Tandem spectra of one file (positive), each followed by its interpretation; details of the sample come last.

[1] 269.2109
155.1067	999	C9H15O2+
141.1274	310	C9H17O+
125.0962	275	C8H13O+
81.0704	232	C6H9+
223.2057	150	C15H27O+ loss of CH2O2
67.0549	147	C5H7+
85.1017	142	C6H13+
95.0860	142	C7H11+
113.0964	128	C7H13O+
55.0186	107	C3H3O+
ID: Composition C16H29O3+; not identified further. Estimated probability 0.99. It comes off at 11.5 min.

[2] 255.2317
69.0705	999	C5H9+
83.0860	844	C6H11+
57.0706	758	C4H9+
97.1016	596	C7H13+
71.0862	468	C5H11+
81.0704	463	C6H9+
95.0860	456	C7H11+
55.0549	448	C4H7+
149.1326	301
135.1169	295	C10H15+
ID: Composition C16H31O2+; not identified further. Estimated probability 1.00. It comes off at 11.5 min.

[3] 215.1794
215.1795	999	C16H23+ (precursor)
131.0857	336	C10H11+ loss of C6H12
159.1169	303	C12H15+ loss of C4H8
145.1012	255	C11H13+ loss of C5H10
173.1326	213	C13H17+ loss of C3H6
133.1013	139	C10H13+ loss of C6H10
117.0701	132	C9H9+ loss of C7H14
119.0859	96	C9H11+ loss of C7H12
81.0704	87	C6H9+
95.0860	84	C7H11+
ID: Composition C16H23+; not identified further. Estimated probability 1.00. It comes off at 11.5 min.

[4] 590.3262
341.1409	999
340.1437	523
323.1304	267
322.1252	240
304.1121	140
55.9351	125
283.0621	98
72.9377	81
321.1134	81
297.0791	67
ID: Unassigned. It comes off at 11.5 min.

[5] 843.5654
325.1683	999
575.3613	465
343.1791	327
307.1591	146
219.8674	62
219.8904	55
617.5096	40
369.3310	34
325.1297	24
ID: Unknown. It comes off at 11.5 min.

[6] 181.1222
121.1014	999	C9H13+ loss of C2H4O2
93.0704	566	C7H9+ loss of C4H8O2
135.1169	541	C10H15+ loss of CH2O2
81.0705	392	C6H9+
67.0549	306	C5H7+
163.1119	292	C11H15O+ loss of H2O
107.0858	291	C8H11+ loss of C3H6O2
79.0548	275	C6H7+
181.1226	259	C11H17O2+ (precursor)
145.1012	169	C11H13+ loss of 2 H2O
ID: Composition C11H17O2+; not identified further. Estimated probability 1.00. It comes off at 11.5 min.

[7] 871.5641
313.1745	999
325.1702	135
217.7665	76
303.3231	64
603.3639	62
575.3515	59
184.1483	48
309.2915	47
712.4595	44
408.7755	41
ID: Unknown. It comes off at 11.5 min.

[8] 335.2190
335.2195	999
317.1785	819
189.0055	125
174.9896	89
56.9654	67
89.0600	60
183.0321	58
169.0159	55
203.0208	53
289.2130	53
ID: No annotation. It comes off at 11.6 min.

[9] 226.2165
69.0705	999	C5H9+
83.0861	606	C6H11+
226.2165	587	C14H28NO+ (precursor)
97.1016	451	C7H13+
191.1794	390	C14H23+ loss of H2O + NH3
57.0706	355	C4H9+
95.0860	291	C7H11+
135.1167	285
111.1172	269	C8H15+
81.0705	249	C6H9+
ID: Composition C14H28NO+; not identified further. Estimated probability 1.00. It comes off at 11.6 min.

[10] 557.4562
557.4565	999	C36H61O4+ (precursor)
81.0704	471	C6H9+
95.0860	384	C7H11+
67.0549	315	C5H7+
119.0858	296	C9H11+
69.0705	257	C5H9+
105.0703	243	C8H9+
109.1016	209	C8H13+
93.0704	194	C7H9+
83.0861	184	C6H11+
ID: Composition C36H61O4+; not identified further. Likely class: Fatty Acyls. Estimated probability 1.00. It comes off at 11.6 min.

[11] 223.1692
81.0704	999	C6H9+
95.0859	905	C7H11+
67.0548	404	C5H7+
109.1015	285	C8H13+
141.1274	207
121.1013	171	C9H13+
107.0858	149	C8H11+
93.0703	142	C7H9+
79.0547	100	C6H7+
223.1697	96	C14H23O2+ (precursor)
ID: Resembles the [M+H-H2O]+ spectrum of FA 20:2;O (m/z 307.2632); the precursor differs by -C6H12. Ion formula C14H23O2+. Treat the relationship as a lead only. It comes off at 11.6 min.

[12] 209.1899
69.0705	999	C5H9+
81.0704	952	C6H9+
95.0859	927	C7H11+
67.0549	585	C5H7+
209.1899	484	C14H25O+ (precursor)
191.1794	481	C14H23+ loss of H2O
109.1014	448	C8H13+
83.0860	429	C6H11+
135.1169	420	C10H15+ loss of C4H10O
107.0858	379	C8H11+
ID: Composition C14H25O+; not identified further. Likely class: Fatty Acyls. Estimated probability 1.00. It comes off at 11.6 min.

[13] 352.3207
81.0704	999	C6H9+
67.0549	861	C5H7+
95.0860	791	C7H11+
109.1016	380	C8H13+
279.2315	314
74.0970	221
123.1170	174	C9H15+
137.1326	160	C10H17+
173.1328	106	C13H17+
69.0706	99	C5H9+
ID: Composition C22H42NO2+; not identified further. Likely class: Fatty Acyls. Estimated probability 1.00. It comes off at 11.6 min.

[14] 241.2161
241.2164	999	C15H29O2+ (precursor)
81.0704	687	C6H9+
95.0860	568	C7H11+
109.1015	505	C8H13+
69.0705	403	C5H9+
83.0861	355	C6H11+
123.1170	339	C9H15+
67.0548	328	C5H7+
55.0549	249	C4H7+
135.1169	244
ID: Composition C15H29O2+; not identified further. Estimated probability 0.99. It comes off at 11.6 min.

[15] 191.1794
191.1793	999	C14H23+ (precursor)
135.1169	829	C10H15+ loss of C4H8
121.1013	766	C9H13+ loss of C5H10
93.0703	622	C7H9+ loss of C7H14
107.0858	615	C8H11+ loss of C6H12
95.0860	445	C7H11+ loss of C7H12
109.1015	375	C8H13+ loss of C6H10
81.0704	343	C6H9+
149.1325	339	C11H17+ loss of C3H6
79.0548	298	C6H7+
ID: Composition C14H23+; not identified further. Estimated probability 1.00. It comes off at 11.6 min.

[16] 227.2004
69.0705	999	C5H9+
83.0860	608	C6H11+
57.0705	504	C4H9+
97.1016	472	C7H13+
95.0860	404	C7H11+
135.1169	402
191.1794	373	C14H23+ loss of 2 H2O
55.0549	370	C4H7+
81.0704	365	C6H9+
71.0861	312	C5H11+
ID: Composition C14H27O2+; not identified further. Estimated probability 1.00. It comes off at 11.7 min.

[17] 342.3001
74.0970	999	C4H12N+
115.9644	139
106.0501	133	C3H8NO3+
62.9823	114
57.0706	113	C4H9+
324.1978	83
60.0450	60	C2H6NO+
157.9747	44
319.2133	43
133.9749	35
ID: Composition C20H40NO3+; not identified further. Estimated probability 0.99. It comes off at 11.7 min.

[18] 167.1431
69.0705	999	C5H9+ loss of C6H10O
107.0858	636	C8H11+ loss of C3H8O
83.0861	587	C6H11+ loss of C5H8O
55.0549	544	C4H7+
149.1326	533	C11H17+ loss of H2O
167.1430	488	C11H19O+ (precursor)
93.0703	340	C7H9+ loss of C4H10O
81.0704	288	C6H9+ loss of C5H10O
121.1015	263	C9H13+ loss of C2H6O
95.0860	241	C7H11+ loss of C4H8O
ID: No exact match. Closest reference: 12-Hydroxy lauric acid, O=C(O)CCCCCCCCCCCO ([M+H-2H2O]+ 181.1587), shifted by -14.0157 (-CH2). Ion formula C11H19O+. Treat the relationship as a lead only. It comes off at 11.7 min.

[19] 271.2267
85.1017	999	C6H13+
113.0963	967	C7H13O+
57.0705	499	C4H9+
95.0859	454	C7H11+
69.0705	405	C5H9+
81.0704	335	C6H9+
97.1015	331	C7H13+
83.0861	243	C6H11+
109.1015	222	C8H13+
67.0549	197	C5H7+
ID: C16H31O3+; most likely C16H30O3 as [M+H]+. No structure assigned. Estimated probability 0.93. It comes off at 11.7 min.
Candidates for C16H30O3 [M+H]+, with the chance of each: 10-keto palmitic acid, CCCCCCC(=O)CCCCCCCCC(=O)O, p=30%; none of these, p=70%

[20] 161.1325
161.1325	999	C12H17+ (precursor)
119.0858	638	C9H11+ loss of C3H6
105.0703	501	C8H9+ loss of C4H8
133.1013	463	C10H13+ loss of C2H4
91.0547	290	C7H7+ loss of C5H10
133.0649	198
81.0705	138	C6H9+ loss of C6H8
79.0548	119	C6H7+ loss of C6H10
67.0550	110	C5H7+ loss of C7H10
93.0704	97	C7H9+ loss of C5H8
ID: Composition C12H17+; not identified further. Estimated probability 0.99. It comes off at 11.7 min.

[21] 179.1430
179.1431	999	C12H19O+ (precursor)
81.0704	939	C6H9+ loss of C6H10O
95.0860	802	C7H11+ loss of C5H8O
67.0549	737	C5H7+
161.1325	507	C12H17+ loss of H2O
79.0548	450	C6H7+
119.0857	431	C9H11+ loss of C3H8O
93.0704	426	C7H9+ loss of C5H10O
91.0547	388	C7H7+ loss of C5H12O
97.0652	315	C6H9O+ loss of C6H10
ID: Composition C12H19O+; not identified further. Estimated probability 1.00. It comes off at 11.7 min.

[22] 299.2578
69.0705	999	C5H9+
83.0861	806	C6H11+
97.1016	769	C7H13+
95.0860	458	C7H11+
55.0549	443	C4H7+
81.0703	441	C6H9+
111.1169	352	C8H15+
109.1016	322	C8H13+
57.0705	315	C4H9+
161.1325	181	C12H17+
ID: Composition C18H35O3+; not identified further. Estimated probability 1.00. It comes off at 11.7 min.

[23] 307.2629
111.0444	999	C6H7O2+
69.0705	412	C5H9+
81.0704	277	C6H9+
229.0013	268
95.0860	266	C7H11+
83.0861	258	C6H11+
107.0859	251	C8H11+
121.1012	203	C9H13+
109.1015	187	C8H13+
216.8133	181
ID: Composition C20H35O2+; not identified further. Estimated probability 1.00. It comes off at 11.7 min.

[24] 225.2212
57.0705	999	C4H9+
127.1119	339	C8H15O+ loss of C7H14
109.1015	213	C8H13+
95.0860	179	C7H11+
85.1017	173	C6H13+
113.0963	143	C7H13O+
81.0704	122	C6H9+
67.0549	122	C5H7+
69.0705	83	C5H9+
83.0860	74	C6H11+
ID: Composition C15H29O+; not identified further. Estimated probability 0.99. It comes off at 11.8 min.

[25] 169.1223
169.1223	999	C10H17O2+ (precursor)
71.0134	785	C3H3O2+ loss of C7H14
81.0704	327	C6H9+ loss of C4H8O2
113.0600	321	C6H9O2+ loss of C4H8
67.0549	244	C5H7+
109.1015	238	C8H13+ loss of C2H4O2
99.0444	230	C5H7O2+ loss of C5H10
57.0455	225
57.0705	223	C4H9+
133.1015	208	C10H13+ loss of 2 H2O
ID: Composition C10H17O2+; not identified further. Estimated probability 1.00. It comes off at 11.8 min.

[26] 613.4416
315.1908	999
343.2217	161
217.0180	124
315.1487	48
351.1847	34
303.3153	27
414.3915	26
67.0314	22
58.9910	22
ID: No annotation. It comes off at 11.8 min.

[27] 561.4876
81.0704	999	C6H9+
95.0859	972	C7H11+
67.0549	718	C5H7+
561.4875	651	C36H65O4+ (precursor)
109.1015	487	C8H13+
69.0705	338	C5H9+
123.1170	285	C9H15+
83.0861	283	C6H11+
97.1016	202	C7H13+
137.1325	179	C10H17+
ID: Composition C36H65O4+; not identified further. Estimated probability 1.00. It comes off at 11.8 min.

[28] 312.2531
270.2428	999	C16H32NO2+ loss of C2H2O
312.2531	756	C18H34NO3+ (precursor)
60.0451	655	C2H6NO+
252.2320	496	C16H30NO+ loss of C2H4O2
69.0705	379	C5H9+
83.0862	269	C6H11+
114.1281	219	C7H16N+
81.0704	212	C6H9+
95.0862	188	C7H11+
109.1013	174	C8H13+
ID: Composition C18H34NO3+; not identified further. Estimated probability 0.99. It comes off at 11.8 min.

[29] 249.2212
249.2213	999	C17H29O+ (precursor)
81.0340	843	C5H5O+
81.0704	776	C6H9+
69.0705	759	C5H9+
95.0495	709	C6H7O+
151.1117	662	C10H15O+ loss of C7H14
67.0549	611	C5H7+
95.0860	579	C7H11+
93.0704	427	C7H9+
109.1014	374	C8H13+
ID: Composition C17H29O+; not identified further. Estimated probability 1.00. It comes off at 11.8 min.

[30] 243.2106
243.2108	999	C18H27+ (precursor)
131.0856	327	C10H11+
173.1325	326	C13H17+ loss of C5H10
145.1012	248	C11H13+ loss of C7H14
159.1170	224	C12H15+ loss of C6H12
187.1480	149	C14H19+ loss of C4H8
161.1323	114	C12H17+ loss of C6H10
147.1169	113	C11H15+ loss of C7H12
133.1015	110	C10H13+
119.0858	103	C9H11+
ID: Composition C18H27+; not identified further. Estimated probability 1.00. It comes off at 11.9 min.
Candidates for C18H28O [M+H-H2O]+, with the chance of each: CCC=CCC=CCC=CC=CC(O)CC=CCC (in silico), p=4%; CCC=CCC=CC=CC(O)CC=CCC=CCC (in silico), p=3%; CCC=CCC=CCC=CCC=CC=CC(O)CC (in silico), p=3%; none of these, p=90%

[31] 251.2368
125.0962	999	C8H13O+
55.0185	757	C3H3O+
69.0705	698	C5H9+
81.0704	683	C6H9+
95.0860	640	C7H11+
55.0549	511	C4H7+
251.2368	436	C17H31O+ (precursor)
67.0549	423	C5H7+
97.1017	298	C7H13+
83.0497	287	C5H7O+
ID: Composition C17H31O+; not identified further. Estimated probability 1.00. It comes off at 11.9 min.

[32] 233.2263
121.1014	999	C9H13+
233.2265	972	C17H29+ (precursor)
95.0860	877	C7H11+
81.0704	856	C6H9+
135.1169	789	C10H15+ loss of C7H14
67.0549	718	C5H7+
93.0704	603	C7H9+
149.1325	501	C11H17+ loss of C6H12
107.0858	436	C8H11+
109.1015	345	C8H13+
ID: Composition C17H29+; not identified further. Estimated probability 1.00. It comes off at 11.9 min.

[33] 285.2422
57.0706	999	C4H9+
127.1119	456	C8H15O+
69.0706	305	C5H9+
109.1015	293	C8H13+
95.0859	230	C7H11+
171.0138	217
81.0704	206	C6H9+
83.0860	197	C6H11+
97.1016	192	C7H13+
67.0549	185	C5H7+
ID: Composition C17H33O3+; not identified further. Estimated probability 1.00. It comes off at 11.9 min.

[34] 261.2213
261.2212	999	C18H29O+ (precursor)
93.0704	582	C7H9+
121.1014	527	C9H13+
107.0858	526	C8H11+
81.0704	497	C6H9+
95.0860	485	C7H11+
243.2107	479	C18H27+ loss of H2O
135.1169	387	C10H15+
67.0548	367	C5H7+
79.0548	352	C6H7+
ID: Composition C18H29O+; not identified further. Estimated probability 1.00. It comes off at 11.9 min.

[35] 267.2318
57.0706	999	C4H9+
81.0704	301	C6H9+
95.0860	241	C7H11+
69.0705	230	C5H9+
67.0549	229	C5H7+
109.1015	220	C8H13+
127.1118	202	C8H15O+
83.0860	138	C6H11+
97.1016	117	C7H13+
107.0859	114	C8H11+
ID: Composition C17H31O2+; not identified further. Estimated probability 1.00. It comes off at 11.9 min.
Candidates for C17H32O3 [M+H-H2O]+, with the chance of each: 10-oxoheptadecanoic acid, CCCCCCCC(=O)CCCCCCCCC(=O)O (in silico), p=13%; 13-oxoheptadecanoic acid, CCCCC(=O)CCCCCCCCCCCC(=O)O, p=4%; none of these, p=83%

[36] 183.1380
183.1380	999	C11H19O2+ (precursor)
71.0134	756	C3H3O2+
113.0601	269	C6H9O2+ loss of C5H10
57.0706	260	C4H9+
81.0704	237	C6H9+
55.0550	184	C4H7+
99.0444	169	C5H7O2+ loss of C6H12
95.0860	146	C7H11+ loss of C4H8O2
69.0705	137	C5H9+
68.9977	135	C3HO2+
ID: Composition C11H19O2+; not identified further. Estimated probability 1.00. It comes off at 11.9 min.

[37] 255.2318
69.0705	999	C5H9+
83.0861	769	C6H11+
57.0706	723	C4H9+
97.1015	525	C7H13+
71.0860	488	C5H11+
55.0549	381	C4H7+
95.0860	352	C7H11+
81.0704	343	C6H9+
107.0856	329	C8H11+
149.1322	328
ID: Composition C16H31O2+; not identified further. Likely class: Fatty Acyls. Estimated probability 1.00. It comes off at 12.0 min.

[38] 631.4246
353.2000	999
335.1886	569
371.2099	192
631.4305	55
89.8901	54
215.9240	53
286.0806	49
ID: No confident match or formula. It comes off at 12.0 min.

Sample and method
Organism: Leptolyngbya boryana PCC 6306
Mass spectrometer: Q Exactive HF
Study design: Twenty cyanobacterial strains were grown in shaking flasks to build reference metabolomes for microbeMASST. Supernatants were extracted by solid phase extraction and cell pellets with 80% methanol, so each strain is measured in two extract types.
Setting: shaking flask culture
Extract: solid phase extraction
Material: culture supernatant
Title: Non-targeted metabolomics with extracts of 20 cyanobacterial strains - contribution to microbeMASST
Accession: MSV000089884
